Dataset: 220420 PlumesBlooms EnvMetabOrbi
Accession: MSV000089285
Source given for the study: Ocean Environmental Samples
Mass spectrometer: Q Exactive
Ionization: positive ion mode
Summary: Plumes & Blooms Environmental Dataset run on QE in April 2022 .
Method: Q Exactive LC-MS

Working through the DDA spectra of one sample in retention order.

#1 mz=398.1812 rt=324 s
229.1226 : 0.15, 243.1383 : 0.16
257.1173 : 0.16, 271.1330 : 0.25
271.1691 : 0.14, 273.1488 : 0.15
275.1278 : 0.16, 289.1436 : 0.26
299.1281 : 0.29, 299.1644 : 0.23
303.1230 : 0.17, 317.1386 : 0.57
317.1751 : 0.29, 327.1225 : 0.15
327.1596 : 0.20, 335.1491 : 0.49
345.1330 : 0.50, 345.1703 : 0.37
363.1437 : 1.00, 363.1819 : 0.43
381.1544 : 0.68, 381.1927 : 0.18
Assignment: C19H28NO8+; most likely C19H24O8 as [M+NH4]+. No structure assigned. (p = 0.98).
Peaks: 381.1544 C19H25O8+ (NH3 lost); 363.1437 C19H23O7+ (H2O + NH3 lost); 345.1330 C19H21O6+ (2 H2O + NH3 lost); 335.1491 C18H23O6+ (CH5NO2 lost); 327.1225 C19H19O5+ (H9NO3 lost); 317.1386 C18H21O5+ (CH7NO3 lost); 303.1230 C17H19O5+ (C2H9NO3 lost); 299.1281 C18H19O4+ (CH9NO4 lost); 289.1436 C17H21O4+; 275.1278 C16H19O4+; 273.1488 C17H21O3+; 271.1691 C18H23O2+; 271.1330 C17H19O3+; 257.1173 C16H17O3+; 243.1383 C16H19O2+; 229.1226 C15H17O2+

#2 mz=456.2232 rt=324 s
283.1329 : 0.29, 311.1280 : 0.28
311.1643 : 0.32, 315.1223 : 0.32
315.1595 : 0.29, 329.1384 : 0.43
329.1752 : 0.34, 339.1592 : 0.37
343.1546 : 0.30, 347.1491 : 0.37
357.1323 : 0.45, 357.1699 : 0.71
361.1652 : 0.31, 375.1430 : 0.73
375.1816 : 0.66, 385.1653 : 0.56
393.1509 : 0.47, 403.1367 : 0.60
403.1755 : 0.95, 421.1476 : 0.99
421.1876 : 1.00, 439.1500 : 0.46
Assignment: C22H34NO9+; most likely C22H30O9 as [M+NH4]+. No structure assigned. (p = 0.93).
Peaks: 421.1876 C22H29O8+ (H2O + NH3 lost); 403.1755 C22H27O7+ (2 H2O + NH3 lost); 385.1653 C22H25O6+ (H9NO3 lost); 375.1816 C21H27O6+ (CH7NO3 lost); 361.1652 C20H25O6+ (C2H9NO3 lost); 357.1699 C21H25O5+ (CH9NO4 lost); 347.1491 C19H23O6+; 343.1546 C20H23O5+; 339.1592 C21H23O4+; 329.1752 C20H25O4+; 329.1384 C19H21O5+; 315.1595 C19H23O4+; 311.1643 C20H23O3+; 311.1280 C19H19O4+

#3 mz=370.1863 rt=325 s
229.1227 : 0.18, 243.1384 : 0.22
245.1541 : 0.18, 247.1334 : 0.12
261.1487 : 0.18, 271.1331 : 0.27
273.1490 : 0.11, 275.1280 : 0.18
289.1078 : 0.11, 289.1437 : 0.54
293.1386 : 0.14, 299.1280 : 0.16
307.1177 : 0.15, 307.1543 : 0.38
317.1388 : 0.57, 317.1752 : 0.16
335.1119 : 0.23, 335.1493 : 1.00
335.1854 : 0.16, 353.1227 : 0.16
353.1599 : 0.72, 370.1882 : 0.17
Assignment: C18H28NO7+; most likely C18H24O7 as [M+NH4]+. No structure assigned. (p = 0.99).
Peaks: 370.1882 C18H28NO7+ precursor; 353.1599 C18H25O7+ (NH3 lost); 335.1493 C18H23O6+ (H2O + NH3 lost); 317.1388 C18H21O5+ (2 H2O + NH3 lost); 307.1543 C17H23O5+ (CH5NO2 lost); 307.1177 C16H19O6+ (C2H9NO lost); 299.1280 C18H19O4+ (H9NO3 lost); 293.1386 C16H21O5+ (C2H7NO2 lost); 289.1437 C17H21O4+ (CH7NO3 lost); 289.1078 C16H17O5+ (C2H11NO2 lost); 275.1280 C16H19O4+ (C2H9NO3 lost); 273.1490 C17H21O3+ (CH7NO4 lost); 271.1331 C17H19O3+ (CH9NO4 lost); 261.1487 C16H21O3+; 247.1334 C15H19O3+; 245.1541 C16H21O2+; 243.1384 C16H19O2+; 229.1227 C15H17O2+
